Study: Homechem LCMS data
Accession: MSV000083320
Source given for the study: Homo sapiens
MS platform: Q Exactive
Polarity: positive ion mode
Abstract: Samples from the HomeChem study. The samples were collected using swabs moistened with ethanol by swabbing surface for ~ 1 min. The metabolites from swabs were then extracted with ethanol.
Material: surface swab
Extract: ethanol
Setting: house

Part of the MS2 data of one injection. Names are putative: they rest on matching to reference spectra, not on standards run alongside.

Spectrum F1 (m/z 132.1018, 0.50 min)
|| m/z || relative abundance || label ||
|| 86.0965 || 100 || C5H12N+ loss of CH2O2 ||
|| 113.9636 || 26 ||  ||
|| 90.9476 || 15 ||  ||
|| 132.1017 || 7 || precursor ||
|| 87.0441 || 5 || C4H7O2+ loss of C2H7N ||
|| 104.0574 || 4 ||  ||
|| 108.9581 || 3 ||  ||
|| 122.0191 || 3 ||  ||
|| 114.0912 || 3 ||  ||
|| 115.0750 || 3 ||  ||
Likely formula C6H13NO2 ([M+H]+, ion C6H14NO2+). Class: Carboxylic acids and derivatives.
Structure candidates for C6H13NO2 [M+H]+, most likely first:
Leucine, CC(C)CC(N)C(=O)O, p=23%
Isoleucine, CCC(C)C(N)C(=O)O, p=5%
not listed, p=72%

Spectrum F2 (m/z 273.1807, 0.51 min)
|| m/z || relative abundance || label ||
|| 273.1806 || 100 || precursor ||
|| 186.1123 || 16 || C9H16NO3+ loss of C4H9NO ||
|| 142.0861 || 11 || C7H12NO2+ loss of C6H13NO2 ||
|| 124.0755 || 6 || C7H10NO+ loss of C6H15NO3 ||
|| 229.1540 || 3 || C11H21N2O3+ loss of C2H4O ||
|| 170.0813 || 2 || C8H12NO3+ loss of C5H13NO ||
|| 196.0962 || 1 || C10H14NO3+ loss of C3H11NO ||
|| 158.0809 || 1 || C7H12NO3+ loss of C6H13NO ||
|| 173.0123 || 1 ||  ||
|| 140.0701 || 1 || C7H10NO2+ loss of C6H15NO2 ||
Ion formula C13H25N2O4+; adduct and structure open.

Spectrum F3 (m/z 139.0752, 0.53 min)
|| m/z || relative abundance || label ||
|| 139.0753 || 100 || precursor ||
|| 97.0647 || 67 || C6H9O+ loss of C2H2O ||
|| 111.0803 || 56 || C7H11O+ loss of CO ||
|| 93.0698 || 55 || C7H9+ loss of CH2O2 ||
|| 121.0395 || 48 ||  ||
|| 121.0646 || 31 || C8H9O+ loss of H2O ||
|| 83.0492 || 19 || C5H7O+ loss of C3H4O ||
|| 95.0491 || 19 || C6H7O+ loss of C2H4O ||
|| 91.0541 || 14 || C7H7+ loss of CH4O2 ||
|| 111.0440 || 14 || C6H7O2+ loss of C2H4 ||
Ion formula C8H11O2+; adduct and structure open.

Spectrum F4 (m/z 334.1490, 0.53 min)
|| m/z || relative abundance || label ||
|| 137.0595 || 100 || C8H9O2+ loss of C6H15NO6 ||
|| 86.0964 || 13 ||  ||
|| 130.1221 || 10 ||  ||
|| 87.0440 || 9 || C4H7O2+ ||
|| 126.0912 || 8 ||  ||
|| 316.1785 || 8 ||  ||
|| 99.0443 || 7 || C5H7O2+ ||
|| 115.0042 || 6 ||  ||
|| 115.0755 || 6 || C6H11O2+ ||
|| 85.0283 || 6 || C4H5O2+ ||
Ion formula C14H24NO8+; adduct and structure open.

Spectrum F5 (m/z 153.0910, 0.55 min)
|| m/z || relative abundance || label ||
|| 111.0803 || 100 || C7H11O+ loss of C2H2O ||
|| 95.0491 || 67 || C6H7O+ loss of C3H6O ||
|| 153.0909 || 50 || precursor ||
|| 107.0490 || 24 || C7H7O+ loss of C2H6O ||
|| 93.0698 || 20 || C7H9+ loss of C2H4O2 ||
|| 135.0802 || 17 ||  ||
|| 107.0855 || 16 || C8H11+ loss of CH2O2 ||
|| 111.0440 || 15 || C6H7O2+ loss of C3H6 ||
|| 109.0647 || 15 || C7H9O+ loss of C2H4O ||
|| 79.0543 || 13 || C6H7+ loss of C3H6O2 ||
Ion formula C9H13O2+; adduct and structure open.

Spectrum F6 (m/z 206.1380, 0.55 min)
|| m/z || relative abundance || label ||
|| 76.0758 || 100 || C3H10NO+ loss of C6H10O3 ||
|| 206.1384 || 81 || precursor ||
|| 188.1279 || 46 || C9H18NO3+ loss of H2O ||
|| 102.0548 || 26 || C4H8NO2+ loss of C5H12O2 ||
|| 170.1172 || 22 || C9H16NO2+ loss of 2 H2O ||
|| 87.0440 || 13 ||  ||
|| 188.1072 || 10 ||  ||
|| 160.0966 || 8 ||  ||
|| 160.1118 || 8 ||  ||
|| 95.0491 || 8 || C6H7O+ loss of C3H13NO3 ||
C9H19NO4, [M+H]+: Dexpanthenol or an isomer (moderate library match). CC(C)(CO)C(O)C(=O)NCCCO. Belongs to Lipids and lipid-like molecules > Fatty Acyls.

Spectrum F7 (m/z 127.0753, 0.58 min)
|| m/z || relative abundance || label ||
|| 85.0284 || 100 || C4H5O2+ loss of C3H6 ||
|| 81.0700 || 65 || C6H9+ loss of CH2O2 ||
|| 127.0752 || 42 || precursor ||
|| 83.0492 || 23 || C5H7O+ loss of C2H4O ||
|| 81.0336 || 21 || C5H5O+ loss of C2H6O ||
|| 109.0647 || 19 || C7H9O+ loss of H2O ||
|| 79.0543 || 18 || C6H7+ loss of CH4O2 ||
|| 109.0283 || 16 ||  ||
|| 85.0648 || 13 || C5H9O+ loss of C2H2O ||
|| 99.0803 || 4 || C6H11O+ loss of CO ||
Ion formula C7H11O2+; adduct and structure open.

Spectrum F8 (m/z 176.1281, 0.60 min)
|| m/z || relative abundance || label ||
|| 116.1068 || 100 || C6H14NO+ loss of C2H4O2 ||
|| 100.1120 || 87 || C6H14N+ loss of C2H4O3 ||
|| 86.0964 || 66 || C5H12N+ loss of C3H6O3 ||
|| 98.0964 || 55 || C6H12N+ loss of C2H6O3 ||
|| 158.1171 || 39 || C8H16NO2+ loss of H2O ||
|| 176.1281 || 38 || precursor ||
|| 158.0965 || 32 ||  ||
|| 130.1226 || 27 || C7H16NO+ loss of CH2O2 ||
|| 88.0393 || 19 || C3H6NO2+ loss of C5H12O ||
|| 95.0855 || 17 || C7H11+ loss of CH7NO3 ||
Likely formula C8H17NO3 ([M+H]+, ion C8H18NO3+).

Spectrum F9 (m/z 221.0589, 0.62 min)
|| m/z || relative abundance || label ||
|| 221.0587 || 100 || precursor ||
|| 186.0898 || 56 || C10H10N4+• ||
|| 185.0819 || 20 || C10H9N4+ loss of HCl ||
|| 108.0680 || 6 ||  ||
|| 107.0602 || 3 || C6H7N2+ loss of C4H3ClN2 ||
|| 204.0321 || 2 || C10H7ClN3+ loss of NH3 ||
|| 169.0631 || 2 ||  ||
Ion formula C10H10ClN4+; adduct and structure open.

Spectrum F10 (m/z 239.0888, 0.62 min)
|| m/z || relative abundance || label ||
|| 239.0886 || 100 || precursor ||
|| 181.0468 || 12 || C7H10NaO4+ loss of C3H6O ||
|| 221.0777 || 12 || C10H14NaO4+ loss of H2O ||
|| 89.0596 || 3 || C4H9O2+ loss of C6H7NaO3 ||
|| 221.1311 || 2 ||  ||
|| 111.0803 || 2 || C7H11O+ loss of C3H5NaO4 ||
|| 193.0843 || 2 || C9H14NaO3+ loss of CH2O2 ||
|| 99.0437 || 2 || C5H7O2+ loss of C5H9NaO3 ||
|| 179.1064 || 1 ||  ||
|| 95.0492 || 1 || C6H7O+ loss of C4H9NaO4 ||
Likely formula C10H16O5 ([M+Na]+, ion C10H16NaO5+).

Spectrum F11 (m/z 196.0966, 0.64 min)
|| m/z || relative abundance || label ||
|| 196.0965 || 100 || precursor ||
|| 168.0653 || 52 || C8H10NO3+ loss of C2H4 ||
|| 124.0392 || 15 || C6H6NO2+ loss of C4H8O ||
|| 178.0859 || 9 || C10H12NO2+ loss of H2O ||
|| 150.0550 || 5 || C8H8NO2+ loss of C2H6O ||
|| 150.0904 || 5 || C9H12NO+ loss of CH2O2 ||
|| 123.0676 || 4 ||  ||
|| 152.0565 || 4 ||  ||
|| 190.9509 || 3 ||  ||
|| 122.0601 || 3 || C7H8NO+ loss of C3H6O2 ||
Likely formula C10H14NO3 ([M]+, ion C10H14NO3+).
Structure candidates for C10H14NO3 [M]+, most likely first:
CCOC(=O)c1ccc[n+](CCO)c1 (in silico), p=17%
CCOC(=O)c1cc[n+](CCO)cc1 (in silico), p=4%
not listed, p=79%

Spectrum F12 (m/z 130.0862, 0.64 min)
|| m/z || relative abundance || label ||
|| 84.0444 || 100 || C4H6NO+ loss of C2H6O ||
|| 85.0284 || 29 || C4H5O2+ loss of C2H7N ||
|| 130.0861 || 13 || precursor ||
|| 85.0648 || 10 || C5H9O+ loss of CH3NO ||
|| 97.0075 || 5 ||  ||
|| 84.0808 || 3 ||  ||
Ion formula C6H12NO2+; adduct and structure open.

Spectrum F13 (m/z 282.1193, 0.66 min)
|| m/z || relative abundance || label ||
|| 282.1194 || 100 || precursor ||
|| 208.0828 || 92 || C8H10N5O2+ loss of C3H6O2 ||
|| 164.0565 || 59 || C6H6N5O+ loss of C5H10O3 ||
|| 236.0776 || 50 || C9H10N5O3+ loss of C2H6O ||
|| 192.0512 || 12 || C7H6N5O2+ loss of C4H10O2 ||
|| 238.0935 || 5 || C9H12N5O3+ loss of C2H4O ||
|| 264.1593 || 3 ||  ||
|| 153.0406 || 2 ||  ||
Likely formula C11H15N5O4 ([M+H]+, ion C11H16N5O4+). Class: Imidazopyrimidines.

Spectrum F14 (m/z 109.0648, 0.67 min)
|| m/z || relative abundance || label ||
|| 109.0647 || 100 || precursor ||
|| 81.0699 || 51 || C6H9+ loss of CO ||
|| 79.0543 || 44 || C6H7+ loss of CH2O ||
|| 81.0336 || 13 || C5H5O+ loss of C2H4 ||
|| 91.0541 || 3 || C7H7+ loss of H2O ||
|| 95.0491 || 2 || C6H7O+ loss of CH2 ||
|| 94.0413 || 2 ||  ||
Ion formula C7H9O+; adduct and structure open.

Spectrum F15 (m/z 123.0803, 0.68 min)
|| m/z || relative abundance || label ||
|| 123.0803 || 100 || precursor ||
|| 95.0854 || 37 || C7H11+ loss of CO ||
|| 95.0491 || 24 || C6H7O+ loss of C2H4 ||
|| 81.0699 || 17 || C6H9+ loss of C2H2O ||
|| 93.0698 || 8 || C7H9+ loss of CH2O ||
|| 79.0543 || 7 || C6H7+ loss of C2H4O ||
|| 105.0698 || 5 || C8H9+ loss of H2O ||
|| 82.0652 || 4 ||  ||
|| 100.0242 || 3 ||  ||
|| 108.0569 || 2 ||  ||
Ion formula C8H11O+; adduct and structure open.
Structure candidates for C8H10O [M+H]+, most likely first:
2-Methylbenzyl alcohol, Cc1ccccc1CO, p=10%
not listed, p=90%

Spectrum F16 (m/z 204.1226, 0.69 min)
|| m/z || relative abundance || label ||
|| 86.0600 || 100 || C4H8NO+ loss of C5H10O3 ||
|| 141.0912 || 61 || C8H13O2+ loss of CH5NO2 ||
|| 162.1274 || 53 ||  ||
|| 144.1017 || 37 || C7H14NO2+ loss of C2H4O2 ||
|| 100.0755 || 33 || C5H10NO+ loss of C4H8O3 ||
|| 114.0549 || 29 || C5H8NO2+ loss of C4H10O2 ||
|| 169.0860 || 27 || C9H13O3+ loss of H2O + NH3 ||
|| 96.0442 || 26 || C5H6NO+ loss of C4H12O3 ||
|| 97.0284 || 24 || C5H5O2+ loss of C4H13NO2 ||
|| 81.0701 || 24 || C6H9+ loss of C3H9NO4 ||
Ion formula C9H18NO4+; adduct and structure open.

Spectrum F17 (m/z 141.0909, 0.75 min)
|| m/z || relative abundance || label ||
|| 97.0647 || 100 || C6H9O+ loss of C2H4O ||
|| 95.0855 || 53 || C7H11+ loss of CH2O2 ||
|| 95.0491 || 36 || C6H7O+ loss of C2H6O ||
|| 123.0803 || 29 || C8H11O+ loss of H2O ||
|| 141.0908 || 28 || precursor ||
|| 99.0440 || 19 || C5H7O2+ loss of C3H6 ||
|| 81.0700 || 19 || C6H9+ loss of C2H4O2 ||
|| 97.0284 || 16 || C5H5O2+ loss of C3H8 ||
|| 113.0596 || 14 || C6H9O2+ loss of C2H4 ||
|| 99.0804 || 8 || C6H11O+ loss of C2H2O ||
Ion formula C8H13O2+; adduct and structure open.

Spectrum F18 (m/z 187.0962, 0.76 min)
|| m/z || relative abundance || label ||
|| 141.0909 || 100 || C8H13O2+ loss of CH2O2 ||
|| 81.0700 || 56 || C6H9+ loss of C3H6O4 ||
|| 99.0804 || 42 || C6H11O+ loss of C3H4O3 ||
|| 109.0648 || 34 || C7H9O+ loss of C2H6O3 ||
|| 123.0804 || 29 || C8H11O+ loss of CH2O2 + H2O ||
|| 127.0753 || 27 || C7H11O2+ loss of C2H4O2 ||
|| 169.0858 || 24 || C9H13O3+ loss of H2O ||
|| 95.0855 || 19 || C7H11+ loss of C2H4O4 ||
|| 97.0647 || 15 || C6H9O+ loss of C3H6O3 ||
|| 151.0753 || 11 || C9H11O2+ loss of 2 H2O ||
Likely formula C9H14O4 ([M+H]+, ion C9H15O4+).

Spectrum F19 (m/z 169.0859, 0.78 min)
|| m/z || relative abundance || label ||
|| 141.0908 || 100 || C8H13O2+ loss of CO ||
|| 109.0647 || 71 || C7H9O+ loss of C2H4O2 ||
|| 123.0803 || 60 || C8H11O+ loss of CH2O2 ||
|| 169.0859 || 37 || precursor ||
|| 81.0700 || 31 || C6H9+ loss of C3H4O3 ||
|| 151.0753 || 30 || C9H11O2+ loss of H2O ||
|| 99.0440 || 30 || C5H7O2+ loss of C4H6O ||
|| 99.0804 || 27 || C6H11O+ loss of C3H2O2 ||
|| 95.0854 || 27 || C7H11+ loss of C2H2O3 ||
|| 127.0752 || 16 || C7H11O2+ loss of C2H2O ||
Ion formula C9H13O3+; adduct and structure open.

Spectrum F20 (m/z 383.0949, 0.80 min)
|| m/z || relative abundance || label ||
|| 383.0944 || 100 || precursor ||
|| 185.0418 || 22 || C6H10NaO5+ loss of C9H10O5 ||
|| 221.0418 || 14 || C9H10NaO5+ loss of C6H10O5 ||
|| 189.0438 || 1 ||  ||
|| 371.6731 || 1 ||  ||
|| 177.7804 || 1 ||  ||
Likely formula C15H20O10 ([M+Na]+, ion C15H20NaO10+).
Structure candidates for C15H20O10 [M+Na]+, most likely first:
Glucosyringic acid, COc1cc(C(=O)O)cc(OC)c1OC1OC(CO)C(O)C(O)C1O, p=14%
Benzoic acid + 1O, 2MeO, O-Hex, COc1cc(C(=O)OC2OC(CO)C(O)C(O)C2O)cc(OC)c1O, p=8%
COc1cc(C(=O)OC2OC(CO)C(O)C(O)C2O)cc(O)c1OC, p=3%
not listed, p=75%

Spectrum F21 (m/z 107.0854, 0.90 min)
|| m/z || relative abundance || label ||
|| 91.0541 || 100 || C7H7+ loss of CH4 ||
|| 107.0854 || 94 || precursor ||
|| 79.0543 || 60 || C6H7+ loss of C2H4 ||
|| 105.0698 || 42 ||  ||
|| 95.0490 || 5 ||  ||
|| 92.0619 || 3 ||  ||
Ion formula C8H11+; adduct and structure open.
Structure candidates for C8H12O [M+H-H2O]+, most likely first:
2,5-dimethylcyclohexa-2,4-dien-1-ol, CC1=CC=C(C)C(O)C1, p=7%
1,5-dimethylcyclohexa-2,4-dien-1-ol, CC1=CC=CC(C)(O)C1, p=6%
1,4-dimethylcyclohexa-2,4-dien-1-ol, CC1=CCC(C)(O)C=C1, p=5%
not listed, p=82%

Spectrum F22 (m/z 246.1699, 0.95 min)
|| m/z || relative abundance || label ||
|| 187.0963 || 100 || C9H15O4+ loss of C3H9N ||
|| 246.1700 || 35 || precursor ||
|| 99.0440 || 22 || C5H7O2+ loss of C7H17NO2 ||
|| 115.0753 || 15 || C6H11O2+ loss of C6H13NO2 ||
|| 218.0781 || 14 ||  ||
|| 127.0751 || 8 || C7H11O2+ loss of C5H13NO2 ||
|| 200.0678 || 7 ||  ||
|| 97.0646 || 4 ||  ||
|| 143.0703 || 3 ||  ||
|| 217.0749 || 3 ||  ||
Ion formula probably C12H24NO4+. Class: Organonitrogen compounds.

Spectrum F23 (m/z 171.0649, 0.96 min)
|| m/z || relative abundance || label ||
|| 143.0338 || 100 || C6H7O4+ loss of C2H4 ||
|| 171.0650 || 93 || precursor ||
|| 99.0076 || 49 || C4H3O3+ loss of C4H8O ||
|| 127.0389 || 32 || C6H7O3+ loss of C2H4O ||
|| 99.0440 || 17 || C5H7O2+ loss of C3H4O2 ||
|| 111.0440 || 14 || C6H7O2+ loss of C2H4O2 ||
|| 139.0388 || 11 || C7H7O3+ loss of CH4O ||
|| 118.0461 || 5 ||  ||
|| 97.0282 || 5 || C5H5O2+ loss of C3H6O2 ||
|| 115.0388 || 5 || C5H7O3+ loss of C3H4O ||
Ion formula C8H11O4+; adduct and structure open.

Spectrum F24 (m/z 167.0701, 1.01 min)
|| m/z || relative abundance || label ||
|| 149.0596 || 100 || C9H9O2+ loss of H2O ||
|| 167.0701 || 74 || precursor ||
|| 109.0647 || 52 || C7H9O+ loss of C2H2O2 ||
|| 107.0855 || 41 ||  ||
|| 125.0596 || 34 || C7H9O2+ loss of C2H2O ||
|| 121.0647 || 30 || C8H9O+ loss of CH2O2 ||
|| 149.0960 || 29 ||  ||
|| 125.0960 || 27 ||  ||
|| 93.0698 || 23 || C7H9+ loss of C2H2O3 ||
|| 139.0388 || 22 || C7H7O3+ loss of C2H4 ||
Ion formula C9H11O3+; adduct and structure open.

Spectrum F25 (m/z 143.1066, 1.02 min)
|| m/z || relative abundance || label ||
|| 107.0854 || 100 || C8H11+ loss of 2 H2O ||
|| 85.0648 || 84 || C5H9O+ loss of C3H6O ||
|| 125.0960 || 73 ||  ||
|| 97.1011 || 42 || C7H13+ loss of CH2O2 ||
|| 143.1066 || 36 || precursor ||
|| 83.0855 || 19 || C6H11+ loss of C2H4O2 ||
|| 83.0492 || 17 || C5H7O+ loss of C3H8O ||
|| 99.0440 || 11 || C5H7O2+ loss of C3H8 ||
|| 81.0699 || 9 || C6H9+ loss of C2H6O2 ||
|| 79.0544 || 6 || C6H7+ loss of C2H8O2 ||
Ion formula C8H15O2+; adduct and structure open.

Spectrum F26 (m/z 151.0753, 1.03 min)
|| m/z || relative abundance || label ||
|| 151.0753 || 100 || precursor ||
|| 123.0803 || 96 || C8H11O+ loss of CO ||
|| 105.0698 || 83 || C8H9+ loss of CH2O2 ||
|| 109.0647 || 65 || C7H9O+ loss of C2H2O ||
|| 95.0854 || 54 || C7H11+ loss of C2O2 ||
|| 133.0646 || 45 || C9H9O+ loss of H2O ||
|| 81.0699 || 25 || C6H9+ loss of C3H2O2 ||
|| 95.0491 || 20 || C6H7O+ loss of C3H4O ||
|| 93.0699 || 16 || C7H9+ loss of C2H2O2 ||
|| 91.0542 || 16 || C7H7+ loss of C2H4O2 ||
Ion formula C9H11O2+; adduct and structure open.

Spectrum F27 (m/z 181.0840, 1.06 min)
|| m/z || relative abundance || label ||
|| 181.0847 || 100 || precursor ||
|| 135.0802 || 13 ||  ||
|| 163.0752 || 12 || C10H11O2+ loss of H2O ||
|| 141.0544 || 11 || C7H9O3+ loss of C3H4 ||
|| 123.0440 || 9 || C7H7O2+ loss of C3H6O ||
|| 93.0698 || 8 || C7H9+ loss of C3H4O3 ||
|| 95.0491 || 7 || C6H7O+ loss of C4H6O2 ||
|| 121.0647 || 6 || C8H9O+ loss of C2H4O2 ||
|| 171.0649 || 5 ||  ||
|| 139.0751 || 5 || C8H11O2+ loss of C2H2O ||
Ion formula C10H13O3+; adduct and structure open.

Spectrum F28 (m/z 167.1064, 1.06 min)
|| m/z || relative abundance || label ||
|| 167.1063 || 100 || precursor ||
|| 109.0647 || 97 || C7H9O+ loss of C3H6O ||
|| 149.0596 || 94 ||  ||
|| 107.0854 || 73 || C8H11+ loss of C2H4O2 ||
|| 149.0960 || 54 || C10H13O+ loss of H2O ||
|| 125.0960 || 50 ||  ||
|| 150.0912 || 37 ||  ||
|| 125.0595 || 36 || C7H9O2+ loss of C3H6 ||
|| 121.0647 || 32 || C8H9O+ loss of C2H6O ||
|| 139.0388 || 32 ||  ||
Ion formula C10H15O2+; adduct and structure open.

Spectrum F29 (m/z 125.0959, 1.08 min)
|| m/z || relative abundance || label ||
|| 125.0960 || 100 ||  ||
|| 107.0854 || 55 || C8H11+ loss of H2O ||
|| 83.0492 || 45 || C5H7O+ loss of C3H6 ||
|| 97.0647 || 37 || C6H9O+ loss of C2H4 ||
|| 79.0543 || 26 || C6H7+ loss of C2H6O ||
|| 81.0700 || 18 || C6H9+ loss of C2H4O ||
|| 91.0541 || 6 || C7H7+ loss of CH6O ||
|| 107.0491 || 5 ||  ||
|| 105.0700 || 4 ||  ||
|| 109.0647 || 4 || C7H9O+ loss of CH4 ||
Ion formula C8H13O+; adduct and structure open. Class: Organooxygen compounds.

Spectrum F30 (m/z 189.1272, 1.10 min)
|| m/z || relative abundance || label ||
|| 147.1166 || 100 || C11H15+ loss of C2H2O ||
|| 189.1271 || 69 || precursor ||
|| 171.1166 || 50 || C13H15+ loss of H2O ||
|| 105.0698 || 22 || C8H9+ loss of C5H8O ||
|| 156.0932 || 21 || C12H12+• ||
|| 145.1010 || 18 || C11H13+ loss of C2H4O ||
|| 119.0854 || 13 || C9H11+ loss of C4H6O ||
|| 131.0854 || 9 || C10H11+ loss of C3H6O ||
|| 143.0853 || 8 || C11H11+ loss of C2H6O ||
|| 146.1088 || 7 ||  ||
Ion formula C13H17O+; adduct and structure open.

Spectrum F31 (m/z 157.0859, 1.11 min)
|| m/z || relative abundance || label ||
|| 99.0440 || 100 || C5H7O2+ loss of C3H6O ||
|| 97.0647 || 42 || C6H9O+ loss of C2H4O2 ||
|| 157.0860 || 38 || precursor ||
|| 111.0803 || 29 || C7H11O+ loss of CH2O2 ||
|| 93.0698 || 26 || C7H9+ loss of CH2O2 + H2O ||
|| 139.0752 || 23 || C8H11O2+ loss of H2O ||
|| 83.0493 || 5 || C5H7O+ loss of C3H6O2 ||
|| 115.0754 || 4 ||  ||
|| 95.0856 || 3 ||  ||
|| 111.0440 || 3 ||  ||
Ion formula C8H13O3+; adduct and structure open.

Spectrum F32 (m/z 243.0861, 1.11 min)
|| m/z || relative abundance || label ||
|| 140.0466 || 100 || C7H8O3+• ||
|| 155.0701 || 97 || C8H11O3+ loss of C3H4O3 ||
|| 181.0493 || 94 || C9H9O4+ loss of C2H6O2 ||
|| 193.0494 || 35 || C10H9O4+ loss of CH6O2 ||
|| 207.0651 || 35 || C11H11O4+ loss of 2 H2O ||
|| 137.0596 || 26 || C8H9O2+ loss of C3H6O4 ||
|| 165.0544 || 24 || C9H9O3+ loss of C2H6O3 ||
|| 180.0417 || 19 || C9H8O4+• ||
|| 195.0651 || 19 || C10H11O4+ loss of CH4O2 ||
|| 225.0756 || 18 || C11H13O5+ loss of H2O ||
Likely formula C11H14O6 ([M+H]+, ion C11H15O6+). Class: Organooxygen compounds.
Structure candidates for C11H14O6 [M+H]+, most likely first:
2,3-dihydroxy-1-(4-hydroxy-3,5-dimethoxyphenyl)propan-1-one, COc1cc(C(=O)C(O)CO)cc(OC)c1O, p=48%
methyl 2-hydroxy-2-(4-hydroxy-3,5-dimethoxyphenyl)acetate, COC(=O)C(O)c1cc(OC)c(O)c(OC)c1, p=4%
not listed, p=48%

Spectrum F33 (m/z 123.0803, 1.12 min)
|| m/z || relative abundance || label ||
|| 123.0803 || 100 || precursor ||
|| 95.0854 || 49 || C7H11+ loss of CO ||
|| 81.0699 || 22 || C6H9+ loss of C2H2O ||
|| 95.0490 || 13 || C6H7O+ loss of C2H4 ||
|| 93.0698 || 11 || C7H9+ loss of CH2O ||
|| 79.0543 || 7 || C6H7+ loss of C2H4O ||
|| 105.0697 || 6 || C8H9+ loss of H2O ||
|| 81.0335 || 2 || C5H5O+ loss of C3H6 ||
|| 108.0569 || 2 ||  ||
|| 91.0542 || 2 || C7H7+ loss of CH4O ||
Ion formula C8H11O+; adduct and structure open.

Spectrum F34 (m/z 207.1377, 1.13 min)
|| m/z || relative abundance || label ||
|| 207.1374 || 100 || precursor ||
|| 149.0960 || 90 || C10H13O+ loss of C3H6O ||
|| 107.0855 || 27 || C8H11+ loss of C5H8O2 ||
|| 147.1168 || 25 || C11H15+ loss of C2H4O2 ||
|| 147.0803 || 18 || C10H11O+ loss of C3H8O ||
|| 189.1274 || 17 || C13H17O+ loss of H2O ||
|| 119.0853 || 16 || C9H11+ loss of C4H8O2 ||
|| 161.0960 || 16 || C11H13O+ loss of C2H6O ||
|| 165.1273 || 16 || C11H17O+ loss of C2H2O ||
|| 105.0696 || 12 || C8H9+ loss of C5H10O2 ||
Likely formula C13H18O2 ([M+H]+, ion C13H19O2+).

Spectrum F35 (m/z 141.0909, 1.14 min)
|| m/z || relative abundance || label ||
|| 97.0647 || 100 || C6H9O+ loss of C2H4O ||
|| 95.0854 || 36 || C7H11+ loss of CH2O2 ||
|| 141.0909 || 20 || precursor ||
|| 123.0803 || 18 || C8H11O+ loss of H2O ||
|| 81.0700 || 13 || C6H9+ loss of C2H4O2 ||
|| 113.0959 || 12 || C7H13O+ loss of CO ||
|| 95.0491 || 7 || C6H7O+ loss of C2H6O ||
|| 99.0803 || 6 || C6H11O+ loss of C2H2O ||
|| 123.0440 || 4 ||  ||
|| 85.0285 || 3 ||  ||
Ion formula C8H13O2+; adduct and structure open.

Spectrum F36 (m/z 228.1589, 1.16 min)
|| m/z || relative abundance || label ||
|| 87.0440 || 100 || C4H7O2+ loss of C8H15NO ||
|| 166.0861 || 100 || C9H12NO2+ loss of C3H10O ||
|| 138.0911 || 81 || C8H12NO+ loss of C4H10O2 ||
|| 113.0595 || 37 || C6H9O2+ loss of C6H13NO ||
|| 210.1121 || 27 ||  ||
|| 131.0701 || 14 || C6H11O3+ loss of C6H11N ||
|| 120.0807 || 13 || C8H10N+ loss of C4H12O3 ||
|| 100.1117 || 9 || C6H14N+ loss of C6H8O3 ||
|| 101.1153 || 8 ||  ||
|| 98.0599 || 8 || C5H8NO+ loss of C7H14O2 ||
Ion formula C12H22NO3+; adduct and structure open.

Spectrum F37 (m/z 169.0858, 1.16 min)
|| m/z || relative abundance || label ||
|| 151.0752 || 100 || C9H11O2+ loss of H2O ||
|| 123.0803 || 93 || C8H11O+ loss of CH2O2 ||
|| 169.0858 || 80 || precursor ||
|| 109.0647 || 72 || C7H9O+ loss of C2H4O2 ||
|| 133.0647 || 49 || C9H9O+ loss of 2 H2O ||
|| 105.0698 || 29 || C8H9+ loss of CH2O2 + H2O ||
|| 95.0854 || 28 || C7H11+ loss of C2H2O3 ||
|| 141.0544 || 26 ||  ||
|| 111.0439 || 23 || C6H7O2+ loss of C3H6O ||
|| 81.0699 || 22 || C6H9+ loss of C3H4O3 ||
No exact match. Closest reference: Terrein, CC=CC1=CC(=O)C(O)C1O ([M+H]+ 155.0703), shifted by +14.0157 (+CH2). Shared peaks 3, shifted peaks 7. That gives C9H12O3 ([M+H]+). The link is tentative.

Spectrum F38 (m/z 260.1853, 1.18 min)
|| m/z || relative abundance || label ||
|| 143.1066 || 100 || C8H15O2+ loss of C5H11NO2 ||
|| 86.0600 || 88 || C4H8NO+ loss of C9H18O3 ||
|| 260.1856 || 47 || precursor ||
|| 125.0960 || 24 ||  ||
|| 242.1751 || 11 || C13H24NO3+ loss of H2O ||
|| 107.0853 || 9 || C8H11+ loss of C5H15NO4 ||
|| 224.1644 || 8 || C13H22NO2+ loss of 2 H2O ||
|| 207.1376 || 7 || C13H19O2+ loss of 2 H2O + NH3 ||
|| 166.1225 || 7 || C10H16NO+ loss of C3H10O3 ||
|| 184.1335 || 5 || C10H18NO2+ loss of C3H8O2 ||
Ion formula C13H26NO4+; adduct and structure open.
